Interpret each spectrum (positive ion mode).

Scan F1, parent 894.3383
- 85.029 [0.02]
- 109.028 [0.01]
- 127.039 [0.03]
- 167.070 [1.00] "C9H11O3+"
- 173.059 [0.03]
- 181.086 [0.02]
- 193.086 [0.24] "C11H13O3+"
- 195.102 [0.01]
- 205.085 [0.08] "C12H13O3+"
- 207.101 [0.02]
- 211.096 [0.24] "C11H15O4+"
- 217.086 [0.02]
- 219.101 [0.01]
- 235.096 [0.04] "C13H15O4+"
- 247.097 [0.01]
- 251.091 [0.01]
- 265.106 [0.04]
- 301.107 [0.03]
- 319.118 [0.03]
- 330.110 [0.01]
- 383.148 [0.02]
- 401.157 [0.04]
Assignment: Likely formula C42H52O20 ([M+NH4]+, ion C42H56NO20+). Likely class: Lignan glycosides. Estimated probability 0.94. Retention 333 s.

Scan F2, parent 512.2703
- 57.071 [0.05] "C4H9+"
- 61.029 [0.04]
- 69.034 [0.04]
- 71.086 [0.05] "C5H11+"
- 83.086 [0.10] "C6H11+"
- 85.029 [0.87] "C4H5O2+"
- 91.039 [0.07] "C3H7O3+"
- 97.029 [0.21] "C5H5O2+"
- 99.044 [0.03]
- 109.028 [0.03]
- 115.039 [0.04] "C5H7O3+"
- 127.039 [0.47] "C6H7O3+"
- 131.033 [0.03]
- 133.050 [0.03]
- 141.018 [0.85] "C6H5O4+"
- 145.049 [1.00] "C6H9O4+"
- 157.158 [0.15] "C10H21O+"
- 159.028 [0.24] "C6H7O5+"
- 163.060 [0.37] "C6H11O5+"
- 177.039 [0.05] "C6H9O6+"
- 201.148 [0.04]
- 321.083 [0.04]
Assignment: Likely formula C22H38O12 ([M+NH4]+, ion C22H42NO12+). Estimated probability 0.99. Retention 326 s.

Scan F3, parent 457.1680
- 165.091 [0.02]
- 173.133 [0.01]
- 185.042 [0.01]
- 191.143 [0.05] "C13H19O+"
- 209.115 [0.06] "C10H18NaO3+"
- 209.153 [0.02]
- 227.052 [0.01]
- 245.064 [0.02]
- 271.042 [0.02]
- 289.053 [0.02]
- 353.157 [0.01]
- 371.167 [0.31] "C16H28NaO8+"
- 395.167 [0.06] "C18H28NaO8+"
- 413.177 [0.78] "C18H30NaO9+"
- 457.167 [1.00] "C19H30NaO11+ (precursor)"
Assignment: Likely formula C19H30O11 ([M+Na]+, ion C19H30NaO11+). Estimated probability 0.91. Retention 323 s.

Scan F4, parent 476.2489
- 81.070 [0.01]
- 85.029 [0.08] "C4H5O2+"
- 87.008 [0.01]
- 95.086 [0.04]
- 97.029 [0.03]
- 99.044 [0.01]
- 99.081 [0.04]
- 105.018 [0.08] "C3H5O4+"
- 109.029 [0.02]
- 109.101 [0.01]
- 119.086 [0.28] "C9H11+"
- 123.117 [0.02]
- 127.039 [0.10] "C6H7O3+"
- 133.101 [0.41] "C10H13+"
- 135.117 [0.06] "C10H15+"
- 137.096 [0.02]
- 145.049 [0.06] "C6H9O4+"
- 159.029 [0.03]
- 175.148 [1.00] "C13H19+"
- 193.159 [0.28] "C13H21O+"
- 211.169 [0.24] "C13H23O2+"
- 231.049 [0.03]
Assignment: Likely formula C22H34O10 ([M+NH4]+, ion C22H38NO10+). Estimated probability 0.94. Retention 315 s.
Structure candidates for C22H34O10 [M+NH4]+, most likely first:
- CC1=CC(=O)CC(C)(C)C1CCC(C)OC1OC(COC(=O)CC(=O)O)C(O)C(O)C1O, p=38%
- CC(=O)CCC1=C(C)CC(OC2OC(COC(=O)CC(=O)O)C(O)C(O)C2O)CC1(C)C (in silico), p=4%
- something else, p=58%

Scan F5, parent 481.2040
- 227.053 [0.01]
- 233.151 [0.10] "C13H22NaO2+"
- 271.043 [0.03] "C9H12NaO8+"
- 275.162 [0.01]
- 289.053 [0.01]
- 377.193 [0.02] "C19H30NaO6+"
- 395.203 [0.11] "C19H32NaO7+"
- 419.204 [0.01]
- 437.214 [0.45] "C21H34NaO8+"
- 481.204 [1.00] "C22H34NaO10+ (precursor)"
Assignment: Likely formula C22H34O10 ([M+Na]+, ion C22H34NaO10+). Estimated probability 0.97. Retention 314 s.
Structure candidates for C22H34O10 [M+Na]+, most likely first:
- CC1=CC(=O)CC(C)(C)C1CCC(C)OC1OC(COC(=O)CC(=O)O)C(O)C(O)C1O, p=35%
- something else, p=65%

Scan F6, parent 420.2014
- 94.065 [0.01]
- 107.049 [0.02] "C7H7O+"
- 122.060 [0.13] "C7H8NO+"
- 122.096 [0.01] "C8H12N+"
- 140.070 [0.01]
- 150.091 [0.08] "C9H12NO+"
- 151.075 [0.02] "C9H11O2+"
- 168.102 [0.03] "C9H14NO2+"
- 179.070 [0.01] "C10H11O3+"
- 197.082 [0.01]
- 224.128 [0.01]
- 299.303 [0.01]
- 318.132 [0.01] "C17H20NO5+"
- 318.168 [0.01]
- 336.179 [0.01]
- 346.165 [0.17] "C19H24NO5+"
- 364.176 [0.01]
- 393.197 [0.01]
- 420.201 [1.00] "C22H30NO7+ (precursor)"
Assignment: Likely formula C22H29NO7 ([M+H]+, ion C22H30NO7+). Likely class: Carboxylic acids and derivatives. Estimated probability 0.93. Retention 323 s.

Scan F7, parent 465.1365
- 81.071 [0.02]
- 83.086 [0.01]
- 109.101 [0.01]
- 159.034 [0.01]
- 164.090 [0.02]
- 172.889 [0.01]
- 188.974 [0.02]
- 216.076 [0.09] "C11H13NaO3+•"
- 217.083 [0.21] "C11H14NaO3+"
- 227.053 [0.04] "C8H12NaO6+"
- 271.041 [0.06] "C9H12NaO8+"
- 307.138 [0.01]
- 311.260 [0.02]
- 379.137 [0.10] "C17H24NaO8+"
- 403.135 [0.03]
- 421.146 [0.59] "C19H26NaO9+"
- 465.136 [1.00] "C20H26NaO11+ (precursor)"
Assignment: Likely formula C20H26O11 ([M+Na]+, ion C20H26NaO11+). Estimated probability 0.97. Retention 325 s.
Structure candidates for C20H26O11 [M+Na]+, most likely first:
- CC=Cc1cc(OC)c(OC2OC(COC(=O)CC(=O)O)C(O)C(O)C2O)c(OC)c1 (in silico), p=18%
- something else, p=82%

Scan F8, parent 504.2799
- 95.086 [0.03]
- 109.101 [0.14] "C8H13+"
- 119.086 [0.09] "C9H11+"
- 121.101 [0.02]
- 127.039 [0.02]
- 133.101 [0.04]
- 135.117 [0.23] "C10H15+"
- 137.096 [0.03]
- 165.163 [0.01]
- 175.148 [0.17] "C13H19+"
- 193.159 [0.30] "C13H21O+"
- 211.169 [1.00] "C13H23O2+"
- 342.302 [0.01]
Assignment: Likely formula C24H38O10 ([M+NH4]+, ion C24H42NO10+). Likely class: Fatty Acyls. Estimated probability 0.98. Retention 313 s.

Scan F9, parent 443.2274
- 69.034 [0.12] "C4H5O+"
- 81.034 [0.12] "C5H5O+"
- 81.070 [0.05] "C6H9+"
- 85.029 [0.19] "C4H5O2+"
- 87.008 [0.05] "C3H3O3+"
- 95.086 [0.10] "C7H11+"
- 97.029 [0.06] "C5H5O2+"
- 99.044 [0.08] "C5H7O2+"
- 105.019 [0.09] "C3H5O4+"
- 107.086 [0.10] "C8H11+"
- 109.029 [0.23] "C6H5O2+"
- 121.101 [0.17] "C9H13+"
- 127.039 [0.89] "C6H7O3+"
- 135.117 [0.05] "C10H15+"
- 137.133 [0.04]
- 145.049 [0.04] "C6H9O4+"
- 147.029 [0.03]
- 165.091 [0.04]
- 177.164 [1.00] "C13H21+"
- 195.174 [0.14] "C13H23O+"
- 213.040 [0.05] "C9H9O6+"
- 231.050 [0.22] "C9H11O7+"
Assignment: Composition C22H35O9+; not identified further. Estimated probability 0.99. Retention 319 s.

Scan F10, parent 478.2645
- 57.071 [0.14] "C4H9+"
- 69.034 [0.08] "C4H5O+"
- 69.070 [0.19] "C5H9+"
- 85.029 [0.54] "C4H5O2+"
- 87.008 [0.14] "C3H3O3+"
- 97.029 [0.18] "C5H5O2+"
- 99.044 [0.08] "C5H7O2+"
- 105.018 [0.71] "C3H5O4+"
- 109.029 [0.35] "C6H5O2+"
- 111.117 [0.20] "C8H15+"
- 121.101 [0.08] "C9H13+"
- 125.096 [0.08] "C8H13O+"
- 127.039 [0.84] "C6H7O3+"
- 139.112 [0.39] "C9H15O+"
- 145.049 [0.30] "C6H9O4+"
- 159.028 [0.11] "C6H7O5+"
- 177.164 [0.55] "C13H21+"
- 195.174 [1.00] "C13H23O+"
- 213.039 [0.13] "C9H9O6+"
- 213.185 [0.61] "C13H25O2+"
- 231.050 [0.35] "C9H11O7+"
- 249.060 [0.08] "C9H13O8+"
Assignment: Likely formula C22H36O10 ([M+NH4]+, ion C22H40NO10+). Estimated probability 0.96. Retention 322 s.

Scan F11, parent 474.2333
- 85.029 [0.06] "C4H5O2+"
- 85.065 [0.05] "C5H9O+"
- 97.029 [0.02]
- 105.019 [0.03]
- 109.029 [0.02]
- 109.065 [0.27] "C7H9O+"
- 109.102 [0.05] "C8H13+"
- 121.101 [0.03]
- 123.081 [0.04]
- 127.039 [0.05] "C6H7O3+"
- 131.086 [0.03]
- 133.101 [0.18] "C10H13+"
- 135.080 [0.12] "C9H11O+"
- 145.050 [0.03]
- 153.091 [0.03]
- 159.029 [0.02]
- 165.092 [0.03]
- 173.132 [0.28] "C13H17+"
- 175.148 [0.02]
- 191.143 [1.00] "C13H19O+"
- 209.153 [0.57] "C13H21O2+"
- 209.174 [0.02]
Assignment: Likely formula C22H32O10 ([M+NH4]+, ion C22H36NO10+). Estimated probability 0.99. Retention 321 s.

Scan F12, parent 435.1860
- 67.055 [0.05] "C5H7+"
- 69.034 [0.08] "C4H5O+"
- 81.034 [0.04] "C5H5O+"
- 85.029 [0.45] "C4H5O2+"
- 87.008 [0.07] "C3H3O3+"
- 97.029 [0.13] "C5H5O2+"
- 99.044 [0.07] "C5H7O2+"
- 105.018 [0.27] "C3H5O4+"
- 107.086 [0.06] "C8H11+"
- 109.029 [0.23] "C6H5O2+"
- 109.101 [0.61] "C8H13+"
- 123.117 [0.03]
- 127.039 [0.49] "C6H7O3+"
- 127.112 [1.00] "C8H15O+"
- 133.101 [0.21] "C10H13+"
- 145.049 [0.16] "C6H9O4+"
- 151.112 [0.22] "C10H15O+"
- 159.029 [0.09] "C6H7O5+"
- 169.122 [0.22] "C10H17O2+"
- 187.133 [0.22] "C10H19O3+"
- 189.039 [0.03]
- 231.049 [0.10] "C9H11O7+"
Assignment: Composition C19H31O11+; not identified further. Estimated probability 0.93. Retention 323 s.

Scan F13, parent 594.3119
- 85.029 [0.17] "C4H5O2+"
- 85.065 [0.10] "C5H9O+"
- 95.086 [0.19] "C7H11+"
- 107.086 [0.09] "C8H11+"
- 109.101 [0.14] "C8H13+"
- 119.085 [0.07] "C9H11+"
- 121.101 [0.14] "C9H13+"
- 123.117 [0.07] "C9H15+"
- 127.039 [0.09] "C6H7O3+"
- 137.132 [0.18] "C10H17+"
- 141.018 [0.25] "C6H5O4+"
- 145.049 [0.24] "C6H9O4+"
- 147.117 [0.16] "C11H15+"
- 161.132 [0.09] "C12H17+"
- 163.060 [0.06] "C6H11O5+"
- 163.148 [0.11] "C12H19+"
- 165.127 [0.08] "C11H17O+"
- 175.148 [0.12] "C13H19+"
- 177.163 [0.15] "C13H21+"
- 203.179 [0.41] "C15H23+"
- 221.190 [1.00] "C15H25O+"
- 239.200 [0.26] "C15H27O2+"
Assignment: Likely formula C27H44O13 ([M+NH4]+, ion C27H48NO13+). Estimated probability 0.99. Retention 333 s.

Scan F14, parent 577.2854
- 85.029 [0.43] "C4H5O2+"
- 85.065 [0.08] "C5H9O+"
- 95.086 [0.13] "C7H11+"
- 97.029 [0.08] "C5H5O2+"
- 109.101 [0.12] "C8H13+"
- 121.101 [0.14] "C9H13+"
- 127.039 [0.21] "C6H7O3+"
- 137.132 [0.14] "C10H17+"
- 141.018 [0.56] "C6H5O4+"
- 145.049 [0.37] "C6H9O4+"
- 147.117 [0.11] "C11H15+"
- 159.029 [0.08] "C6H7O5+"
- 161.132 [0.08] "C12H17+"
- 163.060 [0.10] "C6H11O5+"
- 163.148 [0.10] "C12H19+"
- 165.127 [0.06] "C11H17O+"
- 175.148 [0.07] "C13H19+"
- 177.164 [0.11] "C13H21+"
- 181.159 [0.06] "C12H21O+"
- 203.179 [0.39] "C15H23+"
- 221.190 [1.00] "C15H25O+"
- 239.200 [0.43] "C15H27O2+"
Assignment: Composition C27H45O13+; not identified further. Estimated probability 0.99. Retention 332 s.

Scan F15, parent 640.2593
- 85.029 [0.11] "C4H5O2+"
- 97.029 [0.06] "C5H5O2+"
- 105.018 [0.08] "C3H5O4+"
- 127.039 [0.15] "C6H7O3+"
- 145.049 [0.07] "C6H9O4+"
- 151.075 [0.22] "C9H11O2+"
- 165.091 [0.25] "C10H13O2+"
- 175.075 [0.05] "C11H11O2+"
- 177.091 [0.14] "C11H13O2+"
- 189.091 [0.09] "C12H13O2+"
- 207.102 [0.05] "C12H15O3+"
- 231.049 [0.05] "C9H11O7+"
- 301.143 [0.31] "C18H21O4+"
- 313.142 [0.08] "C19H21O4+"
- 315.159 [0.06] "C19H23O4+"
- 325.142 [0.08] "C20H21O4+"
- 327.158 [0.27] "C20H23O4+"
- 339.252 [0.06] "C20H35O4+"
- 345.169 [1.00] "C20H25O5+"
- 357.169 [0.23] "C21H25O5+"
- 369.169 [0.05] "C22H25O5+"
- 435.180 [0.08]
Assignment: Likely formula C30H38O14 ([M+NH4]+, ion C30H42NO14+). Likely class: 2-arylbenzofuran flavonoids. Estimated probability 0.98. Retention 324 s.

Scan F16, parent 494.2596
- 85.029 [0.06] "C4H5O2+"
- 95.086 [0.08] "C7H11+"
- 97.029 [0.04]
- 105.019 [0.07] "C3H5O4+"
- 109.101 [0.12] "C8H13+"
- 115.075 [0.08] "C6H11O2+"
- 119.085 [0.05] "C9H11+"
- 121.101 [0.04] "C9H13+"
- 123.117 [0.04] "C9H15+"
- 127.039 [0.09] "C6H7O3+"
- 127.112 [0.09] "C8H15O+"
- 133.101 [0.10] "C10H13+"
- 135.117 [0.13] "C10H15+"
- 137.096 [0.03]
- 145.049 [0.07] "C6H9O4+"
- 149.132 [0.06] "C11H17+"
- 175.148 [0.56] "C13H19+"
- 177.164 [0.39] "C13H21+"
- 193.159 [0.76] "C13H21O+"
- 211.169 [1.00] "C13H23O2+"
- 231.050 [0.05] "C9H11O7+"
- 246.112 [0.05] "C14H16NO3+"
Assignment: Likely formula C22H36O11 ([M+NH4]+, ion C22H40NO11+). Estimated probability 0.94. Retention 318 s.

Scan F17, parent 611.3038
- 85.029 [0.01]
- 95.086 [0.01]
- 166.151 [0.01]
- 245.063 [0.04] "C8H14NaO7+"
- 289.052 [0.09] "C9H14NaO9+"
- 301.120 [0.01]
- 303.050 [0.01]
- 327.228 [0.01]
- 345.240 [0.09] "C20H34NaO3+"
- 347.256 [0.01]
- 363.250 [0.06] "C20H36NaO4+"
- 363.436 [0.01]
- 395.165 [0.01]
- 507.291 [0.04] "C26H44NaO8+"
- 525.302 [0.07] "C26H46NaO9+"
- 531.289 [0.01]
- 538.773 [0.01]
- 549.303 [0.18] "C28H46NaO9+"
- 567.313 [0.49] "C28H48NaO10+"
- 575.282 [0.01]
- 593.292 [0.22] "C29H46NaO11+"
- 611.303 [1.00] "C29H48NaO12+ (precursor)"
Assignment: Likely formula C29H48O12 ([M+Na]+, ion C29H48NaO12+). Likely class: Prenol lipids. Estimated probability 0.97. Retention 329 s.

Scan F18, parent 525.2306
- 55.055 [0.02] "C4H7+"
- 83.050 [0.02] "C5H7O+"
- 85.118 [0.02]
- 163.040 [0.03] "C9H7O3+"
- 277.178 [0.07] "C15H26NaO3+"
- 289.052 [0.03] "C9H14NaO9+"
- 338.160 [0.03]
- 421.221 [0.03]
- 439.230 [0.08] "C21H36NaO8+"
- 463.229 [0.10] "C23H36NaO8+"
- 481.240 [0.37] "C23H38NaO9+"
- 507.216 [0.16]
- 525.231 [1.00] "C24H38NaO11+ (precursor)"
Assignment: Likely formula C24H38O11 ([M+Na]+, ion C24H38NaO11+). Estimated probability 0.94. Retention 326 s.

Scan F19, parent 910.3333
- 85.029 [0.04] "C4H5O2+"
- 149.060 [0.06] "C9H9O2+"
- 163.038 [0.04]
- 167.070 [0.18] "C9H11O3+"
- 177.055 [0.13] "C10H9O3+"
- 181.050 [0.22] "C9H9O4+"
- 181.085 [0.14] "C10H13O3+"
- 191.070 [0.42] "C11H11O3+"
- 195.065 [0.07] "C10H11O4+"
- 205.086 [0.09] "C12H13O3+"
- 209.081 [1.00] "C11H13O4+"
- 219.101 [0.08] "C13H15O3+"
- 221.081 [0.25] "C12H13O4+"
- 233.081 [0.07] "C13H13O4+"
- 235.097 [0.08] "C13H15O4+"
- 263.091 [0.19] "C14H15O5+"
- 287.091 [0.06] "C16H15O5+"
- 357.135 [0.04]
- 385.127 [0.09] "C21H21O7+"
- 399.144 [0.06] "C22H23O7+"
- 409.113 [0.05] "C19H21O10+"
- 417.153 [0.31] "C22H25O8+"
Assignment: Likely formula C42H52O21 ([M+NH4]+, ion C42H56NO21+). Likely class: Lignan glycosides. Estimated probability 0.97. Retention 315 s.

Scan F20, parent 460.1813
- 69.034 [0.09] "C4H5O+"
- 81.034 [0.05] "C5H5O+"
- 85.029 [0.42] "C4H5O2+"
- 87.008 [0.07] "C3H3O3+"
- 97.029 [0.12] "C5H5O2+"
- 99.044 [0.08] "C5H7O2+"
- 105.019 [0.28] "C3H5O4+"
- 108.045 [0.09]
- 109.029 [0.19] "C6H5O2+"
- 126.055 [0.03]
- 127.039 [0.50] "C6H7O3+"
- 145.049 [0.27] "C6H9O4+"
- 147.029 [0.04]
- 154.062 [0.04]
- 159.028 [0.15] "C6H7O5+"
- 163.075 [0.17] "C10H11O2+"
- 168.101 [0.04] "C9H14NO2+"
- 195.101 [1.00] "C11H15O3+"
- 213.038 [0.03]
- 230.065 [0.04]
- 231.050 [0.12] "C9H11O7+"
- 248.077 [0.05] "C9H14NO7+"
Assignment: Likely formula C20H26O11 ([M+NH4]+, ion C20H30NO11+). Estimated probability 0.99. Retention 324 s.
Structure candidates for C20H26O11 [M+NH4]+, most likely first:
- C=CCc1cc(OC)c(OC2OC(COC(=O)CC(=O)O)C(O)C(O)C2O)c(OC)c1 (in silico), p=11%
- something else, p=89%

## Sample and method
Sample origin: Senecio
Instrument: Orbitrap Fusion
Study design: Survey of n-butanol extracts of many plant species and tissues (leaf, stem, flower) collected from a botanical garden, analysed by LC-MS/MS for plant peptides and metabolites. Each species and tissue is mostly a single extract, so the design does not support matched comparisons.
Setting: botanical garden, adult live plants
Material: leaf
Data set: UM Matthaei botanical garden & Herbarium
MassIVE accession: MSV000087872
